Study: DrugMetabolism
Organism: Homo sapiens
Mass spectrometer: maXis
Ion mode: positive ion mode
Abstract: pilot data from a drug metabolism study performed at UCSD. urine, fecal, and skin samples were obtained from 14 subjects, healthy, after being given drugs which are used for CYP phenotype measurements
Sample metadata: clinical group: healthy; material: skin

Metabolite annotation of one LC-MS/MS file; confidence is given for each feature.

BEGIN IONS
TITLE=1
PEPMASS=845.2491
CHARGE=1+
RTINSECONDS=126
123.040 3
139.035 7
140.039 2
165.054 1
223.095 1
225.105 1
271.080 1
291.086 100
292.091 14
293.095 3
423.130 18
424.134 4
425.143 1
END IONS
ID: Composition C40H45O20+; not identified further. Likely class: Flavonoids. Estimated probability 0.94.
Peak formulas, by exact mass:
  m/z 291.086 C15H15O6+
Candidates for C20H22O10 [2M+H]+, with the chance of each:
  Oc1ccc(C2Oc3cc(OC4OCC(O)C(O)C4O)cc(O)c3CC2O)cc1O: 0.30
  OCC1OC(Oc2cc(O)c3c(c2)OC(c2ccc(O)c(O)c2)C(O)C3)C(O)C1O: 0.08
  not listed: 0.62

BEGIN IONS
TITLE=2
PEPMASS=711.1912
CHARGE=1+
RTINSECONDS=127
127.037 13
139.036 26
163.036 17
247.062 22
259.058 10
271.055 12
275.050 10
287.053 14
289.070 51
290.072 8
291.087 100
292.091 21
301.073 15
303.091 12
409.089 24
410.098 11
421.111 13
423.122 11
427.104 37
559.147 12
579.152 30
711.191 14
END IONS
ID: Likely formula C35H34O16 ([M+H]+, ion C35H35O16+). Likely class: Flavonoids. Estimated probability 0.98.
Peak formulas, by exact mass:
  m/z 127.037 C6H7O3+
  m/z 247.062 C6H15O10+
  m/z 259.058 C14H11O5+
  m/z 287.053 C15H11O6+
  m/z 289.070 C15H13O6+
  m/z 291.087 C15H15O6+
  m/z 301.073 C9H17O11+
  m/z 303.091 C9H19O11+
  m/z 409.089 C22H17O8+
  m/z 421.111 C20H21O10+
  m/z 423.122 C27H19O5+
  m/z 559.147 C27H27O13+
  m/z 579.152 C30H27O12+
  m/z 711.191 precursor
Candidates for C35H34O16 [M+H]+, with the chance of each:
  Oc1cc(O)c2c(c1)OC(c1ccc(O)c(O)c1)C(OC1OCC(O)C(O)C1O)C2c1c(O)cc(O)c2c1OC(c1ccc(O)c(O)c1)C(O)C2 (in silico): 0.09
  Oc1cc(O)c2c(c1)OC(c1ccc(O)c(O)c1)C(O)C2c1c(OC2OCC(O)C(O)C2O)cc(O)c2c1OC(c1ccc(O)c(O)c1)C(O)C2: 0.07
  not listed: 0.84

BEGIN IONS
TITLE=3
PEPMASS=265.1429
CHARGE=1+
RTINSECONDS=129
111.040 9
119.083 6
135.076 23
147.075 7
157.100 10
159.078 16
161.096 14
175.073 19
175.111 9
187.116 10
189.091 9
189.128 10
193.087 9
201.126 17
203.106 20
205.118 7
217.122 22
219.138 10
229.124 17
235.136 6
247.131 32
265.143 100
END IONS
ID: Composition C15H21O4+; not identified further. Estimated probability 1.00.
Peak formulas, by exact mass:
  m/z 157.100 C12H13+
  m/z 159.078 C11H11O+
  m/z 161.096 C11H13O+
  m/z 175.073 C11H11O2+ loss of C4H10O2
  m/z 175.111 C12H15O+ loss of C3H6O3
  m/z 189.091 C12H13O2+ loss of C3H8O2
  m/z 189.128 C13H17O+ loss of C2H4O3
  m/z 201.126 C14H17O+ loss of CH2O2 + H2O
  m/z 203.106 C13H15O2+ loss of C2H6O2
  m/z 217.122 C14H17O2+ loss of CH4O2
  m/z 219.138 C14H19O2+ loss of CH2O2
  m/z 229.124 C15H17O2+ loss of 2 H2O
  m/z 247.131 C15H19O3+ loss of H2O
  m/z 265.143 precursor
Candidates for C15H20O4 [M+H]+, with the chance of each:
  Michelenolide, C=C1C(=O)OC2C1CCC1(C)OC1CCC1(C)OC21: 0.14
  C=C1C(=O)OC2C1CC(O)C(C)=CCCC1(C)OC21: 0.07
  C=C1C(=O)OC2C1CC(O)C(C)C=CCC1(C)OC21: 0.03
  not listed: 0.76

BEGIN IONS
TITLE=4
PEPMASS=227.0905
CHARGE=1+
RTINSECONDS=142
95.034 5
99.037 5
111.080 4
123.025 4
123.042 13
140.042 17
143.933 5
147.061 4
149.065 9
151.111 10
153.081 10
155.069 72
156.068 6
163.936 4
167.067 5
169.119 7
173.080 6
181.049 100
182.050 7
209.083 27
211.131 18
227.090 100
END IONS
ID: Likely formula C11H14O5 ([M+H]+, ion C11H15O5+). Likely class: Organooxygen compounds. Estimated probability 0.95.
Peak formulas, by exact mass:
  m/z 95.034 C2H7O4+
  m/z 111.080 C7H11O+
  m/z 123.042 C7H7O2+
  m/z 155.069 C8H11O3+ loss of C3H4O2
  m/z 173.080 C8H13O4+ loss of C3H2O
  m/z 181.049 C9H9O4+ loss of C2H6O
  m/z 227.090 precursor
Candidates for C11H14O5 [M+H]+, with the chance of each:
  COc1cc(C(=O)CCO)cc(OC)c1O: 0.33
  3-hydroxy-1-(2-hydroxy-4,5-dimethoxyphenyl)propan-1-one, COc1cc(O)c(C(=O)CCO)cc1OC: 0.15
  3-hydroxy-1-(3-hydroxy-4,5-dimethoxyphenyl)propan-1-one, COc1cc(C(=O)CCO)cc(O)c1OC: 0.06
  3-hydroxy-1-(2-hydroxy-4,6-dimethoxyphenyl)propan-1-one, COc1cc(O)c(C(=O)CCO)c(OC)c1: 0.03
  not listed: 0.43

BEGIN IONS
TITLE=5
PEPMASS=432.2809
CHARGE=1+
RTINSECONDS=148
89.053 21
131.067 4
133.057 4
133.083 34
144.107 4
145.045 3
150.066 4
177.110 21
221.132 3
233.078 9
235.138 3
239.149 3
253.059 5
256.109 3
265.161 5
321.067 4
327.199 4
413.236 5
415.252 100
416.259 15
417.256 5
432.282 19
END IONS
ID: Composition C18H42NO10+; not identified further. Another ion of the same compound would help confirm this. Estimated probability 0.93.
Peak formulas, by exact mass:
  m/z 177.110 C8H17O4+
  m/z 415.252 C18H39O10+ loss of NH3
  m/z 432.282 precursor

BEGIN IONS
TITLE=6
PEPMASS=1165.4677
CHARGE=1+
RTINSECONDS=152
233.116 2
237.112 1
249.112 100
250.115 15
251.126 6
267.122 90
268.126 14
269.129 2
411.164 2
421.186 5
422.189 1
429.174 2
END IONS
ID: Composition C56H77O26+; not identified further. Likely class: Lignan glycosides. Estimated probability 1.00.
Peak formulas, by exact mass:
  m/z 249.112 C14H17O4+
  m/z 251.126 C14H19O4+
  m/z 267.122 C14H19O5+
Candidates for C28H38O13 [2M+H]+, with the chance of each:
  Lyoniresinol 9'-glucoside, COc1cc(C2c3c(cc(OC)c(O)c3OC)CC(CO)C2COC2OC(CO)C(O)C(O)C2O)cc(OC)c1O: 0.30
  Lyoniresinol 9-glucoside, COc1cc(C2c3c(cc(OC)c(O)c3OC)CC(COC3OC(CO)C(O)C(O)C3O)C2CO)cc(OC)c1O: 0.12
  COc1cc(C2c3c(cc(OC)c(OC)c3O)CC(COC3OC(CO)C(O)C(O)C3O)C2CO)cc(O)c1OC: 0.03
  not listed: 0.55

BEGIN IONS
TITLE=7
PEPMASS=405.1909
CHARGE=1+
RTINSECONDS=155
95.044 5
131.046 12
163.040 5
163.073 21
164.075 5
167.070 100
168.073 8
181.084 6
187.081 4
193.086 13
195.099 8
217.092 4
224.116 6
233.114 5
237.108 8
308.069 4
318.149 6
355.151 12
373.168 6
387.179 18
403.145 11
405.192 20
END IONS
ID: Composition C22H29O7+; not identified further. Estimated probability 0.96.
Peak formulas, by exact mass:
  m/z 167.070 C9H11O3+
  m/z 181.084 C10H13O3+
  m/z 193.086 C11H13O3+
  m/z 195.099 C11H15O3+
  m/z 233.114 C14H17O3+
  m/z 355.151 C21H23O5+ loss of CH6O2
  m/z 387.179 C22H27O6+ loss of H2O
  m/z 405.192 precursor
Candidates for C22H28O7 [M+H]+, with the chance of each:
  COc1cc(CCC(=O)CC(O)CCc2cc(OC)c(O)c(OC)c2)ccc1O: 0.13
  COc1cc(CCC(=O)c2c(O)cc(O)c(CCC(C)C)c2O)cc(OC)c1O: 0.03
  not listed: 0.84

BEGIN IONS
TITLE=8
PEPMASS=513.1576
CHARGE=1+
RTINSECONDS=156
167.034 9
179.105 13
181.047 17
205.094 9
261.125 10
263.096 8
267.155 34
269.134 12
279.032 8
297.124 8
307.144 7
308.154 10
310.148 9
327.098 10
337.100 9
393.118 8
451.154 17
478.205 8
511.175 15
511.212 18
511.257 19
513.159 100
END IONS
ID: Likely formula C21H30O13 ([M+Na]+, ion C21H30NaO13+). Another ion of the same compound would help confirm this. Estimated probability 0.91.
Peak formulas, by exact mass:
  m/z 167.034 C8H7O4+
  m/z 451.154 C20H28NaO10+ loss of CH2O3
  m/z 513.159 precursor

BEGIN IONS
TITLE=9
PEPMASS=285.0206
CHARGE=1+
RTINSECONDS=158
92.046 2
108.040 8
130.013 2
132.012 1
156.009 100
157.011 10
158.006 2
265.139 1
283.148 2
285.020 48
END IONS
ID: Sulfachloropyridazine, Nc1ccc(S(=O)(=O)Nc2ccc(Cl)nn2)cc1; C10H9ClN4O2S, [M+H]+. No standard was run. Likely class: Benzene and substituted derivatives. Estimated probability 0.90.
Candidates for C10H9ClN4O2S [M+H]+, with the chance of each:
  Sulfachloropyridazine, Nc1ccc(S(=O)(=O)Nc2ccc(Cl)nn2)cc1: 0.90
  Sulfaclozine, Nc1ccc(S(=O)(=O)Nc2cncc(Cl)n2)cc1: 0.04
  not listed: 0.06

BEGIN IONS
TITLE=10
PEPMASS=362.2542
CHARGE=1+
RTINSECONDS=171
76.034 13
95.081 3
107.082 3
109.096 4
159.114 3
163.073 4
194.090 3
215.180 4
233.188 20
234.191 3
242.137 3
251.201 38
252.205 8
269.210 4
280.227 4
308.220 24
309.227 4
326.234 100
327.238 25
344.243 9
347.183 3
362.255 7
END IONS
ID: Likely formula C18H35NO6 ([M+H]+, ion C18H36NO6+). Likely class: Carboxylic acids and derivatives. Estimated probability 0.98.
Peak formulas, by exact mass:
  m/z 233.188 C16H25O+
  m/z 251.201 C16H27O2+
  m/z 269.210 C16H29O3+ loss of C2H7NO3
  m/z 280.227 C17H30NO2+ loss of CH6O4
  m/z 308.220 C18H30NO3+ loss of 3 H2O
  m/z 326.234 C18H32NO4+ loss of 2 H2O
  m/z 344.243 C18H34NO5+ loss of H2O
  m/z 362.255 precursor
Candidates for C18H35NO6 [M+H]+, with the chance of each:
  O=C(O)CNC(=O)CCCCCCCC(O)C(O)CCCCCCO (in silico): 0.17
  not listed: 0.83

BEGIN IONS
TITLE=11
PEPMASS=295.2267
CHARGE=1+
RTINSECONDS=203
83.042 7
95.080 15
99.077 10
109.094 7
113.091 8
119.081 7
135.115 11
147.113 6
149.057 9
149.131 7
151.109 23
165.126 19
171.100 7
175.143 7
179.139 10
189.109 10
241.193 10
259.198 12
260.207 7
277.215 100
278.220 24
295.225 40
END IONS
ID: Composition C18H31O3+; not identified further. Estimated probability 1.00.
Peak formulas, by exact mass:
  m/z 135.115 C10H15+
  m/z 149.057 C9H9O2+
  m/z 149.131 C11H17+
  m/z 165.126 C11H17O+
  m/z 171.100 C9H15O3+
  m/z 241.193 C18H25+ loss of 3 H2O
  m/z 277.215 C18H29O2+ loss of H2O
  m/z 295.225 precursor

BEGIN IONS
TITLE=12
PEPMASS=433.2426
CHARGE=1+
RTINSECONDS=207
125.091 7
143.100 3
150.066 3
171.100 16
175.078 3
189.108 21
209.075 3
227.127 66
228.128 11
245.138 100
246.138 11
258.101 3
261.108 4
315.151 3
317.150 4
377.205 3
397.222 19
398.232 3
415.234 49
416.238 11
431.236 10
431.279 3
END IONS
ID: Ion formula probably C21H37O9+.
Peak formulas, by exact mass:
  m/z 171.100 C9H15O3+
  m/z 227.127 C12H19O4+
  m/z 245.138 C12H21O5+
  m/z 397.222 C21H33O7+ loss of 2 H2O
  m/z 415.234 C21H35O8+ loss of H2O

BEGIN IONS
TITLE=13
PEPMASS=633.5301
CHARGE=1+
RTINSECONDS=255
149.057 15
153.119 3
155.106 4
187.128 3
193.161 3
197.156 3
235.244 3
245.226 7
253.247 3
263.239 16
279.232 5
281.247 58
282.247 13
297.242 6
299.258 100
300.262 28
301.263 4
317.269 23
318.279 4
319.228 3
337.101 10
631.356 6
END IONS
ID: Composition C36H73O8+; not identified further. Likely class: Fatty Acyls. Estimated probability 1.00.
Peak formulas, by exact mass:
  m/z 149.057 C9H9O2+
  m/z 245.226 C18H29+
  m/z 279.232 C18H31O2+
  m/z 281.247 C18H33O2+
  m/z 297.242 C18H33O3+
  m/z 299.258 C18H35O3+
  m/z 317.269 C18H37O4+

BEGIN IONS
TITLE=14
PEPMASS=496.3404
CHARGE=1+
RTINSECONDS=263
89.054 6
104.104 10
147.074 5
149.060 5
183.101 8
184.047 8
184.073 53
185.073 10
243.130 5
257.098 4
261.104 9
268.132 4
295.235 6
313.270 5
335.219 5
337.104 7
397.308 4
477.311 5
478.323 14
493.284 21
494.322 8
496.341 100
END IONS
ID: Composition C24H51NO7P+; not identified further. Likely class: Glycerophospholipids. Estimated probability 0.93.
Peak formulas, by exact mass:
  m/z 149.060 C9H9O2+
  m/z 183.101 C10H15O3+
  m/z 184.073 C5H15NO4P+
  m/z 313.270 C19H37O3+
  m/z 397.308 C20H46O5P+ loss of C4H5NO2
  m/z 478.323 C24H49NO6P+ loss of H2O
  m/z 496.341 precursor

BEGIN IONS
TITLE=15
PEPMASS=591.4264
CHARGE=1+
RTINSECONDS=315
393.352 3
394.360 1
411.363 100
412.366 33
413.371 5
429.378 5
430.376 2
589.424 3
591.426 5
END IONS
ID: Likely formula C35H58O7 ([M+H]+, ion C35H59O7+). Estimated probability 0.95.
Peak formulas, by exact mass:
  m/z 411.363 C29H47O+
Candidates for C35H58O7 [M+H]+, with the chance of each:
  CCC(CCC(C)C1CCC2C3C(=O)C=C4CC(OC5OC(CO)C(O)C(O)C5O)CCC4(C)C3CCC12C)C(C)C: 0.47
  not listed: 0.53

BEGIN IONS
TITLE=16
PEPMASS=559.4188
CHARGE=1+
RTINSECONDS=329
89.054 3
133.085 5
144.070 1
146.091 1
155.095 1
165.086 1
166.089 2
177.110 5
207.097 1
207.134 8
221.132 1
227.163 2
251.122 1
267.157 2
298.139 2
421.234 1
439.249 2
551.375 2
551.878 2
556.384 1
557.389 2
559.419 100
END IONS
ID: Likely formula C29H60O8 ([M+Na]+, ion C29H60NaO8+). Likely class: Organooxygen compounds. Another ion of the same compound would help confirm this. Estimated probability 0.91.
Peak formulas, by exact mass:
  m/z 227.163 C13H23O3+
  m/z 559.419 precursor

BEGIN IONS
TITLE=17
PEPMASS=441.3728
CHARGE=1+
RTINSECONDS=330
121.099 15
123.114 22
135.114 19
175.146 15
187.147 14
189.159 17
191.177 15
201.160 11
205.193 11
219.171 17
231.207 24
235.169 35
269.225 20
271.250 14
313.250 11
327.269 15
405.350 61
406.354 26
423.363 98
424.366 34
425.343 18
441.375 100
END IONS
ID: Composition C30H49O2+; not identified further. Estimated probability 1.00.
Peak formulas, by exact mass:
  m/z 175.146 C13H19+
  m/z 187.147 C14H19+
  m/z 191.177 C14H23+
  m/z 205.193 C15H25+
  m/z 219.171 C15H23O+
  m/z 235.169 C15H23O2+
  m/z 269.225 C20H29+
  m/z 313.250 C22H33O+
  m/z 327.269 C23H35O+
  m/z 405.350 C30H45+ loss of 2 H2O
  m/z 423.363 C30H47O+ loss of H2O
  m/z 425.343 C29H45O2+ loss of CH4
  m/z 441.375 precursor

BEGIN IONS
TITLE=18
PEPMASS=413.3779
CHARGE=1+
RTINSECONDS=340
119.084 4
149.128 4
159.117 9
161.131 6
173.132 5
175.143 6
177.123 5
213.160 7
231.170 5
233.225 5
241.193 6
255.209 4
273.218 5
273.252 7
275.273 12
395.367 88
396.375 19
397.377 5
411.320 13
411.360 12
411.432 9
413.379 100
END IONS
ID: Composition C29H49O+; not identified further. Likely class: Steroids and steroid derivatives. Estimated probability 0.99.
Peak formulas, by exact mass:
  m/z 119.084 C9H11+
  m/z 159.117 C12H15+
  m/z 161.131 C12H17+
  m/z 173.132 C13H17+
  m/z 233.225 C17H29+
  m/z 241.193 C18H25+
  m/z 255.209 C19H27+
  m/z 273.218 C19H29O+
  m/z 275.273 C20H35+
  m/z 395.367 C29H47+ loss of H2O
  m/z 413.379 precursor

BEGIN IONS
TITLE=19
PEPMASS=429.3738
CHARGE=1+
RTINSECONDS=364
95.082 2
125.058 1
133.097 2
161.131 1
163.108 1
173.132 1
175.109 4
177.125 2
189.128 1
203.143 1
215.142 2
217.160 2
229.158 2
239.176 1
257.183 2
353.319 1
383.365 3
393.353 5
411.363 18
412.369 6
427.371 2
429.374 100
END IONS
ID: Ion formula probably C29H49O2+. Estimated probability 0.86.
Peak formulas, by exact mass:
  m/z 125.058 C7H9O2+
  m/z 161.131 C12H17+
  m/z 173.132 C13H17+
  m/z 177.125 C12H17O+
  m/z 189.128 C13H17O+
  m/z 203.143 C14H19O+
  m/z 215.142 C15H19O+
  m/z 217.160 C15H21O+
  m/z 229.158 C16H21O+
  m/z 353.319 C26H41+ loss of C3H8O2
  m/z 383.365 C28H47+ loss of CH2O2
  m/z 393.353 C29H45+ loss of 2 H2O
  m/z 411.363 C29H47O+ loss of H2O
